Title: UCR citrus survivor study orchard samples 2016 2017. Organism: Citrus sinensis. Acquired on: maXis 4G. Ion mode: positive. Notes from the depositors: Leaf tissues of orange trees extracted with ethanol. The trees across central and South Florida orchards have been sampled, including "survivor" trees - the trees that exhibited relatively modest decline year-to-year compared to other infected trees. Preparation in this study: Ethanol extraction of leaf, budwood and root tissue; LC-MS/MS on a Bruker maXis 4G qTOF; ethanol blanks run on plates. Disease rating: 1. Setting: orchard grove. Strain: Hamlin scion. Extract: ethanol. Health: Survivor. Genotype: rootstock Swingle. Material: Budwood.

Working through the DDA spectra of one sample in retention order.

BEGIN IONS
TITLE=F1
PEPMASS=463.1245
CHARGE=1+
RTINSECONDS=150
298.047 10
313.070 21 C17H13O6+
314.074 16
328.057 19
343.081 56 C18H15O7+
367.078 14 C20H15O7+ (C2H8O4 lost)
409.096 9
427.104 22 C22H19O9+ (2 H2O lost)
445.112 22 C22H21O10+ (H2O lost)
463.124 100 C22H23O11+ precursor
END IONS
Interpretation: Ion formula C22H23O11+; adduct and structure open. Confidence 1.00.

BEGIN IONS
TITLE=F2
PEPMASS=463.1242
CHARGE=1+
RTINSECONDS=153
313.070 92 C17H13O6+
314.078 35
328.060 31
339.091 26
343.081 80 C18H15O7+
367.079 65 C20H15O7+ (C2H8O4 lost)
397.089 30 C21H17O8+ (CH6O3 lost)
409.095 33 C22H17O8+ (3 H2O lost)
445.111 60 C22H21O10+ (H2O lost)
463.122 100 C22H23O11+ precursor
END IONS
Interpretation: Ion formula C22H23O11+; adduct and structure open. Confidence 1.00.

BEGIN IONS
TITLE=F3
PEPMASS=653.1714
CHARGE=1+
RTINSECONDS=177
127.039 6 C6H7O3+
145.049 5 C6H9O4+
307.103 2
332.053 12
347.076 100 C17H15O8+
348.080 18
349.080 2
653.174 7 C29H33O17+ precursor
END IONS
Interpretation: Ion formula C29H33O17+; adduct and structure open. Confidence 1.00.

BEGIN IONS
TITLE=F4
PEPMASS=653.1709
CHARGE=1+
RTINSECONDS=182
103.041 2
127.039 6 C6H7O3+
145.049 5 C6H9O4+
332.053 12
333.054 3
337.103 4
347.076 100 C17H15O8+
348.079 19
349.084 3
653.167 8 C29H33O17+ precursor
END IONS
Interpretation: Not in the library, but it fragments like Spinacetin 3-gentiobioside (COc1cc(-c2oc3cc(O)c(OC)c(O)c3c(=O)c2OC2OC(COC3OC(CO)C(O)C(O)C3O)C(O)C(O)C2O)ccc1O) offset by -18.0106 = -H2O. Ion formula C29H33O17+. Probably water lost: an anhydro form, or an in-source dehydration ion of the same compound; the site is not known. The scaffold is a hypothesis.

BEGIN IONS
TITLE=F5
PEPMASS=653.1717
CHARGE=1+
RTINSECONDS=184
85.029 2
127.040 5 C6H7O3+
145.049 8 C6H9O4+
163.065 2
332.049 10
337.106 12 C20H17O5+
346.945 2
347.077 100 C17H15O8+
348.079 16
653.172 12 C29H33O17+ precursor
END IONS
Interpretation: Ion formula C29H33O17+; adduct and structure open. Confidence 1.00.

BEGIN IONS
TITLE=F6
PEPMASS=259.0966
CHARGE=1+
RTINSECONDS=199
201.056 4 C12H9O3+ (C3H6O lost)
205.047 5
217.049 5 C12H9O4+ (C3H6 lost)
227.071 7 C14H11O3+ (CH4O lost)
229.049 18 C13H9O4+ (C2H6 lost)
234.950 5
243.067 5 C14H11O4+ (CH4 lost)
244.072 4
252.954 8
259.095 100 C15H15O4+ precursor
END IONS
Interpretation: Ion formula C15H15O4+; adduct and structure open. Confidence 1.00.
Structure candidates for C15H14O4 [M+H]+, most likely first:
Xanthoxyletin, COc1c2c(cc3oc(=O)ccc13)OC(C)(C)C=C2, p=22%
Alloxanthoxyletin, COc1cc2oc(=O)ccc2c2c1C=CC(C)(C)O2, p=9%
5-Methoxyseselin, COc1cc2c(c3oc(=O)ccc13)C=CC(C)(C)O2, p=5%
4-methoxy-8,8-dimethylpyrano[2,3-f]chromen-2-one, COc1cc(=O)oc2c3c(ccc12)OC(C)(C)C=C3, p=3%
none of these, p=61%

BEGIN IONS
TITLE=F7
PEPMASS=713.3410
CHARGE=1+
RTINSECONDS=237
159.092 10 C10H11N2+
256.144 6 C15H18N3O+
284.142 7 C21H18N+
325.107 5
337.106 7
355.116 8
381.192 8
685.345 29 C36H45N8O6+ (CO lost)
686.350 15
713.342 100 C37H45N8O7+ precursor
END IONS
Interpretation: C37H45N8O7+; most likely C37H44N8O7 as [M+H]+. No structure assigned. Likely class: Carboxylic acids and derivatives. Confidence 0.92.
Structure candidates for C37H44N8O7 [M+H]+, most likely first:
CC1NC(=O)CNC(=O)CNC(=O)C(Cc2ccccc2)NC(=O)C(Cc2c[nH]c3ccccc23)NC(=O)C2CCCN2C(=O)C2CCCN2C1=O (in silico), p=21%
none of these, p=79%

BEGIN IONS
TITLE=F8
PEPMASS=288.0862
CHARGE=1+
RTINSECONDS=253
184.039 4 C11H6NO2+
200.885 2
209.029 3
227.070 3 C14H11O3+ (CH3NO2 lost)
230.044 5 C12H8NO4+ (C3H6O lost)
244.060 4 C13H10NO4+ (C2H4O lost)
273.063 78
274.069 9
281.909 3
288.086 100 C15H14NO5+ precursor
END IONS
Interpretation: C15H14NO5+; most likely C15H13NO5 as [M+H]+. No structure assigned. Confidence 0.95.

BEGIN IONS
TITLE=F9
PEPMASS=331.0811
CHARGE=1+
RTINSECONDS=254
149.058 41 C9H9O2+
168.000 11
186.013 10
245.047 14
273.041 24 C14H9O6+ (C3H6O lost)
301.032 16 C15H9O7+ (C2H6 lost)
316.056 76
317.057 14
329.106 11
331.083 100 C17H15O7+ precursor
END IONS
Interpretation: Ion formula C17H15O7+; adduct and structure open. Likely class: Flavonoids. Confidence 1.00.

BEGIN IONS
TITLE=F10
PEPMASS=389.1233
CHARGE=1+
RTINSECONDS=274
211.023 5 C9H7O6+
313.068 2 C17H13O6+ (C3H8O2 lost)
316.061 3
331.080 4 C17H15O7+ (C3H6O lost)
344.051 5
349.149 2
359.076 36 C18H15O8+ (C2H6 lost)
360.080 9
374.100 7
389.123 100 C20H21O8+ precursor
END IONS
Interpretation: C20H21O8+; most likely C20H20O8 as [M+H]+. No structure assigned. Likely class: Flavonoids. Confidence 0.96.

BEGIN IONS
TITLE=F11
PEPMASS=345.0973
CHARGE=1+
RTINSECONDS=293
148.050 3
269.046 5 C15H9O5+ (C3H8O2 lost)
284.069 25
285.071 3
312.061 16
313.064 5
329.068 3 C17H13O7+ (CH4 lost)
330.074 19
331.073 3
345.097 100 C18H17O7+ precursor
END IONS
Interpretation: C18H17O7+; most likely C18H16O7 as [M+H]+. No structure assigned. Confidence 0.97.
Structure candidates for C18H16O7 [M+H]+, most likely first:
Cirsilineol, COc1cc(-c2cc(=O)c3c(O)c(OC)c(OC)cc3o2)ccc1O, p=50%
Eupatorin, COc1ccc(-c2cc(=O)c3c(O)c(OC)c(OC)cc3o2)cc1O, p=31%
none of these, p=19%

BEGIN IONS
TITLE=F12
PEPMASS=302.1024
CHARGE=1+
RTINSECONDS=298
202.047 4
227.056 6
244.062 5 C13H10NO4+ (C3H6O lost)
256.060 6 C14H10NO4+ (C2H6O lost)
269.067 10
270.038 6
271.961 5
272.056 47 C14H10NO5+ (C2H6 lost)
287.078 29
302.103 100 C16H16NO5+ precursor
END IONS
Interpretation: C16H16NO5+; most likely C16H15NO5 as [M+H]+. No structure assigned. Likely class: Quinolines and derivatives. Confidence 0.90.
Structure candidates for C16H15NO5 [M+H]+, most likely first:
Citrusinine I, COc1cc(O)c2c(=O)c3cccc(O)c3n(C)c2c1OC, p=24%
1,5-dihydroxy-2,3-dimethoxy-10-methyl-9-acridone, COc1cc2c(c(O)c1OC)c(=O)c1cccc(O)c1n2C, p=15%
none of these, p=61%

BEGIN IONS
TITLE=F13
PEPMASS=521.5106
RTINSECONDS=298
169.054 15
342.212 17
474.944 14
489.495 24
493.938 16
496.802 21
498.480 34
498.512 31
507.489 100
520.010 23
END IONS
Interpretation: Not annotated.

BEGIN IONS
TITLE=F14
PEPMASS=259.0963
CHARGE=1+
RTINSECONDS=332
173.059 4 C11H9O2+ (C4H6O2 lost)
189.061 3
205.048 6 C11H9O4+ (C4H6 lost)
216.932 3
227.069 8 C14H11O3+ (CH4O lost)
229.048 17 C13H9O4+ (C2H6 lost)
234.947 5
243.067 4 C14H11O4+ (CH4 lost)
252.952 7
259.096 100 C15H15O4+ precursor
END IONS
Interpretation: Ion formula C15H15O4+; adduct and structure open. Confidence 0.99.
Structure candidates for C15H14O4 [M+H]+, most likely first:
5-Methoxyseselin, COc1cc2c(c3oc(=O)ccc13)C=CC(C)(C)O2, p=8%
Xanthoxyletin, COc1c2c(cc3oc(=O)ccc13)OC(C)(C)C=C2, p=5%
none of these, p=87%

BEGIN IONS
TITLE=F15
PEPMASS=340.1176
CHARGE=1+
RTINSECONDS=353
282.072 4
284.053 8 C15H10NO5+ (C4H8 lost)
307.081 3
308.091 5 C18H14NO4+ (CH4O lost)
310.071 22 C17H12NO5+ (C2H6 lost)
311.073 4
324.085 3 C18H14NO5+ (CH4 lost)
325.096 8
338.106 4
340.118 100 C19H18NO5+ precursor
END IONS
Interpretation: C19H18NO5+; most likely C19H17NO5 as [M+H]+. No structure assigned. Likely class: Quinolines and derivatives. Confidence 0.95.
Structure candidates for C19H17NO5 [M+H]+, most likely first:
COc1c(O)ccc2c(=O)c3c(O)cc4c(c3[nH]c12)C=CC(C)(C)O4, p=20%
Citracridone III, Cn1c2c(O)c(O)ccc2c(=O)c2c(O)cc3c(c21)C=CC(C)(C)O3, p=5%
none of these, p=75%

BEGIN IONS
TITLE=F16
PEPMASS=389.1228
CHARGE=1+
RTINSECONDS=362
169.013 2 C7H5O5+
197.009 5 C8H5O6+
331.087 2
341.064 9 C18H13O7+ (C2H8O lost)
342.073 2
359.075 28 C18H15O8+ (C2H6 lost)
360.080 5
373.097 2
374.100 6
389.122 100 C20H21O8+ precursor
END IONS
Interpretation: [M+H]+ of C20H20O8. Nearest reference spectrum 5-Demethylnobiletin, COc1ccc(-c2cc(=O)c3c(O)c(OC)c(OC)c(OC)c3o2)cc1OC; the fit is partial, so an isomer is as likely. Belongs to Phenylpropanoids and polyketides > Flavonoids.

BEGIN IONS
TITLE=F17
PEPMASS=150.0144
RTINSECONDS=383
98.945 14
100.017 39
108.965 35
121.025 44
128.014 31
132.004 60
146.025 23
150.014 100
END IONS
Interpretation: Unknown.

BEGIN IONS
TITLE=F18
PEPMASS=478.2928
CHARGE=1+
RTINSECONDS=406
122.107 5
229.083 6 C7H18O6P+
306.278 8 C20H36NO+
337.223 9
337.273 100 C21H37O3+
338.277 33
339.277 12
416.444 5
463.834 6
478.288 19 C23H45NO7P+ precursor
END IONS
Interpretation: [M+H]+ of LPE 18:2, C23H44NO7P (rule-based lipid annotation). Double-bond position and branching are not determined.

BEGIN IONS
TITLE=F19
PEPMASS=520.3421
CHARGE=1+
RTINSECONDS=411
124.998 6
184.074 100 C5H15NO4P+
185.074 6
263.235 3
446.840 2
462.830 2
464.532 2
498.499 4
499.004 2
520.340 68 C26H51NO7P+ precursor
END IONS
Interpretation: C26H51NO7P+; most likely C26H50NO7P as [M+H]+. No structure assigned. Likely class: Glycerophospholipids. Confidence 0.93.

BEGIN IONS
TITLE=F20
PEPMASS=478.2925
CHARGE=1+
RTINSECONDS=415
95.085 11 C7H11+
337.272 63 C21H37O3+
338.282 15 C17H41NO3P+
360.882 10
398.386 7
425.665 9
445.399 8
447.845 9
460.278 17 C23H43NO6P+ (H2O lost)
478.295 100 C23H45NO7P+ precursor
END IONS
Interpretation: lysophosphatidylethanolamine; LPE 18:2; C23H44NO7P; [M+H]+.

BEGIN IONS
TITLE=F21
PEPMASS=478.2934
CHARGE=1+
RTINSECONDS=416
306.277 10 C20H36NO+
337.274 78 C21H37O3+
338.280 18 C17H41NO3P+
394.851 9
407.290 12 C21H44O5P+ (C2HNO2 lost)
417.246 14
418.859 9
460.283 20 C23H43NO6P+ (H2O lost)
461.286 22
478.291 100 C23H45NO7P+ precursor
END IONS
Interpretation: LPE 18:2, C23H44NO7P, [M+H]+; lysophosphatidylethanolamine by its class-specific fragments.

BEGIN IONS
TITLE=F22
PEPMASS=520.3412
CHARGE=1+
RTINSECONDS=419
104.106 21 C5H14NO+
125.001 11 C2H6O4P+
184.074 82 C5H15NO4P+
337.273 4 C21H37O3+
492.988 4
498.489 4
498.590 4
502.341 9
507.495 5
520.338 100 C26H51NO7P+ precursor
END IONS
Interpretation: Lipid: LPC 18:2 (C26H50NO7P, [M+H]+).

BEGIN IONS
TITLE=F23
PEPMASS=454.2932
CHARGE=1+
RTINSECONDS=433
197.059 10
282.273 10
313.273 100 C19H37O3+
314.274 25
314.346 15
367.175 10
367.866 11
399.216 10
436.281 41 C21H43NO6P+ (H2O lost)
454.289 70 C21H45NO7P+ precursor
END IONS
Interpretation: LPE 16:0, C21H44NO7P, [M+H]+; lysophosphatidylethanolamine by its class-specific fragments. Branching and the place of the chain on the backbone are not determined.

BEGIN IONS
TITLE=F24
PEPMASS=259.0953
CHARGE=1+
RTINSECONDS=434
124.000 4
173.060 7 C11H9O2+ (C4H6O2 lost)
216.925 5
217.049 7 C12H9O4+ (C3H6 lost)
227.070 6 C14H11O3+ (CH4O lost)
229.049 41 C13H9O4+ (C2H6 lost)
234.946 5
244.073 7
252.950 5
259.095 100 C15H15O4+ precursor
END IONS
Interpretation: Ion formula C15H15O4+; adduct and structure open. Confidence 0.91.
Structure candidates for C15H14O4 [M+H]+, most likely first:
5-Methoxyseselin, COc1cc2c(c3oc(=O)ccc13)C=CC(C)(C)O2, p=24%
Xanthoxyletin, COc1c2c(cc3oc(=O)ccc13)OC(C)(C)C=C2, p=13%
Alloxanthoxyletin, COc1cc2oc(=O)ccc2c2c1C=CC(C)(C)O2, p=4%
none of these, p=59%

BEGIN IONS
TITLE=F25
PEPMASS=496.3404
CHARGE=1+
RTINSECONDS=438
104.107 21 C5H14NO+
133.087 3
184.073 58 C5H15NO4P+
185.080 4 C9H13O4+
222.045 3
258.120 4
313.280 6
406.750 5
417.233 5
496.343 100 C24H51NO7P+ precursor
END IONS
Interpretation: LPC 16:0, C24H50NO7P, [M+H]+; lysophosphatidylcholine by its class-specific fragments.

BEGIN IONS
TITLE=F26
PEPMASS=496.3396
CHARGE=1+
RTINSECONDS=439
86.093 4
104.107 16 C5H14NO+
124.999 3 C2H6O4P+
184.073 32 C5H15NO4P+
185.077 5
402.851 2
417.240 2
478.329 5 C24H49NO6P+ (H2O lost)
479.335 2
496.339 100 C24H51NO7P+ precursor
END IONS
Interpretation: Level 3: LPC 16:0 | C24H50NO7P | [M+H]+.

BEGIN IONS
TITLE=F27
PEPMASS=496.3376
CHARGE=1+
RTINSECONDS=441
87.048 13
104.106 15 C5H14NO+
184.072 64 C5H15NO4P+
185.068 13
269.164 13
357.329 12
375.202 14
399.361 19
429.843 14
496.344 100 C24H51NO7P+ precursor
END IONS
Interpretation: Level 3: LPC 16:0 | C24H50NO7P | [M+H]+. Branching and the place of the chain on the backbone are not determined.

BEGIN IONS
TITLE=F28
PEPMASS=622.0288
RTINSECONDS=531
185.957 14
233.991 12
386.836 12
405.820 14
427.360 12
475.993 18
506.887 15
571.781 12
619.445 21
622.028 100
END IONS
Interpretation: No confident match or formula.

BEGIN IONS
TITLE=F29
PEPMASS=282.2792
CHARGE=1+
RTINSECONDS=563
81.070 6 C6H9+
83.086 9 C6H11+
85.100 5 C6H13+
97.101 9 C7H13+
100.077 6 C5H10NO+
111.117 7 C8H15+
163.149 8
247.242 7 C18H31+ (H2O + NH3 lost)
265.252 15 C18H33O+ (NH3 lost)
282.279 100 C18H36NO+ precursor
END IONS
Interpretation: Tentative: FA 18:1 amide (C18H35NO, [M+H]+). Belongs to fatty acid amide.

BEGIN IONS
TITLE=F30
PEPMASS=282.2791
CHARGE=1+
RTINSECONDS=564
83.086 5 C6H11+
97.101 5 C7H13+
109.101 2 C8H13+
121.101 2 C9H13+
128.106 3 C7H14NO+
135.117 4 C10H15+
149.131 2 C11H17+
247.242 6 C18H31+ (H2O + NH3 lost)
265.253 12 C18H33O+ (NH3 lost)
282.279 100 C18H36NO+ precursor
END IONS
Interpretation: Ion formula C18H36NO+; adduct and structure open. Likely class: Fatty Acyls. Confidence 0.99.

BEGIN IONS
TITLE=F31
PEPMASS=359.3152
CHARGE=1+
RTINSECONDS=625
85.101 9 C6H13+
95.085 14 C7H11+
97.101 9 C7H13+
109.100 10 C8H13+
267.268 84 C18H35O+ (C3H8O3 lost)
268.268 11
285.276 9
341.305 100 C21H41O3+ (H2O lost)
342.307 14
359.319 15 C21H43O4+ precursor
END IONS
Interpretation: Ion formula C21H43O4+; adduct and structure open. Confidence 1.00.

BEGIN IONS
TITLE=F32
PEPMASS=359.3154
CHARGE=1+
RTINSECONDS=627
83.086 15 C6H11+
85.101 17 C6H13+
95.085 16 C7H11+
97.101 12 C7H13+
109.100 17 C8H13+
137.131 9 C10H17+
267.269 75 C18H35O+ (C3H8O3 lost)
268.270 14
341.306 100 C21H41O3+ (H2O lost)
342.306 18
END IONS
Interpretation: Ion formula C21H43O4+; adduct and structure open. Likely class: Glycerolipids. Confidence 1.00.

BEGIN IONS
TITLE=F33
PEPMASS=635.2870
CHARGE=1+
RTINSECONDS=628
446.208 4
447.221 4
459.216 2
474.198 2 C34H24N3+
475.212 6
547.268 6 C34H35N4O3+ (C3H4O3 lost)
575.266 24 C35H35N4O4+ (C2H4O2 lost)
576.260 5
607.290 5 C36H39N4O5+ (CO lost)
635.287 100 C37H39N4O6+ precursor
END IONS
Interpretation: C37H39N4O6+; most likely C37H38N4O6 as [M+H]+. No structure assigned. Likely class: Tetrapyrroles and derivatives. Confidence 0.91.

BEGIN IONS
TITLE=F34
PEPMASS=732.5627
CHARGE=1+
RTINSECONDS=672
245.227 12 C18H29+
262.259 12
263.236 8 C18H31O+
280.264 26 C18H34NO+
298.276 13 C18H36NO2+
534.493 12
552.496 37 C34H66NO4+
553.499 12
570.511 100 C34H68NO5+
571.512 29
END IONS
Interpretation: C40H78NO10+; most likely C40H77NO10 as [M+H]+. No structure assigned. Confidence 0.95.

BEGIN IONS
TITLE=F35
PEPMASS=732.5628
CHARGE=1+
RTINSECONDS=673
262.256 14
263.247 9
280.264 25 C18H34NO+
298.272 16 C18H36NO2+
534.487 10 C34H64NO3+
552.499 52 C34H66NO4+
553.504 16
570.511 100 C34H68NO5+
571.513 32
732.561 11 C40H78NO10+ precursor
END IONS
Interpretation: C40H78NO10+; most likely C40H77NO10 as [M+H]+. No structure assigned. Likely class: Sphingolipids. Confidence 0.96.

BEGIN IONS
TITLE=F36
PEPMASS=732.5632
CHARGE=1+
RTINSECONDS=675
245.224 10 C18H29+
262.249 8
280.263 26 C18H34NO+
298.276 20 C18H36NO2+
534.485 19 C34H64NO3+
552.499 68 C34H66NO4+
553.504 27
570.458 13
570.513 100 C34H68NO5+
571.513 37 C38H67O3+
END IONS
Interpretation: C40H78NO10+; most likely C40H77NO10 as [M+H]+. No structure assigned. Likely class: Sphingolipids. Confidence 0.94.

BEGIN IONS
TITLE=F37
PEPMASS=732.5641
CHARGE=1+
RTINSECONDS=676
262.251 9 C18H32N+
280.260 12
298.274 6 C18H36NO2+
534.489 6 C34H64NO3+
552.496 26 C34H66NO4+
553.503 14 C38H65O2+
570.509 100 C34H68NO5+
571.511 41
572.514 8
732.557 6 C40H78NO10+ precursor
END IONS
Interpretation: C40H78NO10+; most likely C40H77NO10 as [M+H]+. No structure assigned. Likely class: Sphingolipids. Confidence 0.98.

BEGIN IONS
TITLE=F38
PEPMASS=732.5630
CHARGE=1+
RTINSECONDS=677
262.251 10 C18H32N+
280.264 16 C18H34NO+
298.273 9 C18H36NO2+
534.486 5 C34H64NO3+
552.500 29 C34H66NO4+
553.501 9
570.509 100 C34H68NO5+
571.512 45
572.519 7 C34H70NO5+
732.560 8 C40H78NO10+ precursor
END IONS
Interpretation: C40H78NO10+; most likely C40H77NO10 as [M+H]+. No structure assigned. Likely class: Sphingolipids. Confidence 0.96.
